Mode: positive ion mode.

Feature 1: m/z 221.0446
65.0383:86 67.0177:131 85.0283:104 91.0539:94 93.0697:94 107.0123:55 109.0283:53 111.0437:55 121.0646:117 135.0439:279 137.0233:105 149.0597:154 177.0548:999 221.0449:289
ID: Ion formula C11H9O5+; adduct and structure open. Class: Benzopyrans. tR 7.0 min.

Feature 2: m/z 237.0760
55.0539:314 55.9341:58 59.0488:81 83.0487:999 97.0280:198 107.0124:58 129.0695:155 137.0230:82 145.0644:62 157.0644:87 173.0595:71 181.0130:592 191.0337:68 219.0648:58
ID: Ion C12H13O5+, likely [M+H]+ of C12H12O5; structure open. tR 7.0 min.
Structure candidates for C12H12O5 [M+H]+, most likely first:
6% cyclolanceaefolic acid, CC1(C)CC(=O)c2cc(C(=O)O)cc(O)c2O1
5% lanceaefolic acid, CC(C)=CC(=O)c1cc(C(=O)O)cc(O)c1O
89% something else

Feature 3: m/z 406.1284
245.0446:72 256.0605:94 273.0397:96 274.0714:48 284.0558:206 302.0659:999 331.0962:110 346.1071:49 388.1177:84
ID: Ion formula C23H20NO6+; adduct and structure open. tR 7.1 min.

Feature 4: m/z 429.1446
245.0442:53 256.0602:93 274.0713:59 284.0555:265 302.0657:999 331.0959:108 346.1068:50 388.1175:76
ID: Unassigned. tR 7.1 min.

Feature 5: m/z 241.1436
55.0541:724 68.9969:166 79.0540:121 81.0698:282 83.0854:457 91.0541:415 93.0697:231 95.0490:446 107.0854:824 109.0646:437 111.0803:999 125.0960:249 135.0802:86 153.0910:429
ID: Ion C13H21O4+, likely [M+H]+ of C13H20O4; structure open. tR 7.2 min.

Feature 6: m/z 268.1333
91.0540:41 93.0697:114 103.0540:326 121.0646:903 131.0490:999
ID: Ion formula C17H18NO2+; adduct and structure open. tR 7.5 min.

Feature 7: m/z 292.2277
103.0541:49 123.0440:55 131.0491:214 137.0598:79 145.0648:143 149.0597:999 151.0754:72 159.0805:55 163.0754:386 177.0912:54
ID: Ion formula C18H30NO2+; adduct and structure open. tR 7.7 min.

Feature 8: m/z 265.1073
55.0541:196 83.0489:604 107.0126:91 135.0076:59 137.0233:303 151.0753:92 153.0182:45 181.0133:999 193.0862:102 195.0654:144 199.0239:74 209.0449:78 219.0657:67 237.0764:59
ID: Ion C14H17O5+, likely [M+H]+ of C14H16O5; structure open. tR 7.9 min.
Structure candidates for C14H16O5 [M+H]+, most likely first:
11% CCOC(=O)c1cc(O)c2c(c1)C(=O)CC(C)(C)O2 (in silico)
89% something else

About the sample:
Organism: Piper
Mass spectrometer: Orbitrap ID-X
Preparation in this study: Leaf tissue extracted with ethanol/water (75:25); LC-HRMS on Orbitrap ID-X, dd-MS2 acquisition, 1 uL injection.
Extract: ethanol/water 75:25
Material: leaf
Method: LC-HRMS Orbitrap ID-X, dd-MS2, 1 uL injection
Title: Piper Plants LC-HRMS Screening
MassIVE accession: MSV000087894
